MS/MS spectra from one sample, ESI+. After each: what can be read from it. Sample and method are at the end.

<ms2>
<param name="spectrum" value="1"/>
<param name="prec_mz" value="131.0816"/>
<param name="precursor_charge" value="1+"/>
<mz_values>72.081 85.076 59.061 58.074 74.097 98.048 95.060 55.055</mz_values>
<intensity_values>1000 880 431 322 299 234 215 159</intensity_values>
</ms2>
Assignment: Likely formula C5H10N2O2 ([M+H]+, ion C5H11N2O2+). RT = 10.7 min.
Peak assignments: 95.060 = C5H7N2+ (loss of 2 H2O) | 85.076 = C4H9N2+ (loss of CH2O2) | 72.081 = C4H10N+ (loss of CHNO2) | 59.061 = C2H7N2+ (loss of C3H4O2) | 55.055 = C4H7+ (loss of CH4N2O2)

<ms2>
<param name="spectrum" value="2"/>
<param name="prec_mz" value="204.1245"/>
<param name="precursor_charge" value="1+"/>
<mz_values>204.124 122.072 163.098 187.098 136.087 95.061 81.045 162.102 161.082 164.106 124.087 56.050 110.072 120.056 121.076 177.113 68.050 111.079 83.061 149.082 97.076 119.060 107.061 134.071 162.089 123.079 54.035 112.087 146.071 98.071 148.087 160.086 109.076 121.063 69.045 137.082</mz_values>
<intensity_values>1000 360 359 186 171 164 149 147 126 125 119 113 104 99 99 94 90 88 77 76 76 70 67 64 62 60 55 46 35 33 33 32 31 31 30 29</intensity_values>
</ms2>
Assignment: The ion is C10H14N5+. RT = 10.7 min.
Peak assignments: 204.124 = C10H14N5+ precursor | 187.098 = C10H11N4+ (loss of NH3) | 164.106 = C8H12N4+• | 163.098 = C8H11N4+ (loss of C2H3N) | 162.102 = C9H12N3+ (loss of CH2N2) | 161.082 = C8H9N4+ (loss of C2H5N) | 149.082 = C7H9N4+ (loss of C3H5N) | 148.087 = C8H10N3+ (loss of C2H4N2) | 146.071 = C8H8N3+ (loss of C2H6N2) | 137.082 = C6H9N4+ (loss of C4H5N) | 136.087 = C7H10N3+ (loss of C3H4N2) | 134.071 = C7H8N3+ (loss of C3H6N2) | 124.087 = C6H10N3+ (loss of C4H4N2) | 123.079 = C6H9N3+• | 122.072 = C6H8N3+ (loss of C4H6N2) | 121.076 = C7H9N2+ (loss of C3H5N3) | 120.056 = C6H6N3+ (loss of C4H8N2) | 119.060 = C7H7N2+ (loss of C3H7N3) | 112.087 = C5H10N3+ (loss of C5H4N2) | 110.072 = C5H8N3+ (loss of C5H6N2) | 109.076 = C6H9N2+ (loss of C4H5N3) | 107.061 = C6H7N2+ (loss of C4H7N3) | 98.071 = C4H8N3+ (loss of C6H6N2) | 97.076 = C5H9N2+ (loss of C5H5N3) | 95.061 = C5H7N2+ (loss of C5H7N3) | 83.061 = C4H7N2+ (loss of C6H7N3) | 81.045 = C4H5N2+ (loss of C6H9N3) | 69.045 = C3H5N2+ (loss of C7H9N3) | 68.050 = C4H6N+ (loss of C6H8N4) | 56.050 = C3H6N+ (loss of C7H8N4) | 54.035 = C3H4N+ (loss of C7H10N4)

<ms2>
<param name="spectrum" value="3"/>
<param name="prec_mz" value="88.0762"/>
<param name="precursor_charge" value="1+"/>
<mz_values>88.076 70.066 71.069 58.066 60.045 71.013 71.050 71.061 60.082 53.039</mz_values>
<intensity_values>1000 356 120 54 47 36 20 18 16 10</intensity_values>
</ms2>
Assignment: Likely formula C4H9NO ([M+H]+, ion C4H10NO+). RT = 10.7 min.
Candidates for C4H9NO [M+H]+, with the chance of each: 2-(1-Aziridinyl)ethanol, OCCN1CC1: 0.09 | pyrrolidin-3-ol, OC1CCNC1: 0.04 | not listed: 0.87
Peak assignments: 88.076 = C4H10NO+ precursor | 71.050 = C4H7O+ (loss of NH3) | 70.066 = C4H8N+ (loss of H2O) | 60.082 = C3H10N+ (loss of CO) | 60.045 = C2H6NO+ (loss of C2H4) | 58.066 = C3H8N+ (loss of CH2O)

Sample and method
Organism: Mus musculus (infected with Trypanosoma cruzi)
Acquired on: Q Exactive
Study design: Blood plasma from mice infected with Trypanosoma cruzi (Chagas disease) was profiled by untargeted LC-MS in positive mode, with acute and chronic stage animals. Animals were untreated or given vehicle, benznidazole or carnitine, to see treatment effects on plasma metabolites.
Sample metadata: method: polar C18, positive mode, Q Exactive; treatment: vehicle; extract: methanol (100%); material: blood plasma; latitude and longitude as deposited: 35.19 N, 97.44 W; health: acute Chagas disease
Data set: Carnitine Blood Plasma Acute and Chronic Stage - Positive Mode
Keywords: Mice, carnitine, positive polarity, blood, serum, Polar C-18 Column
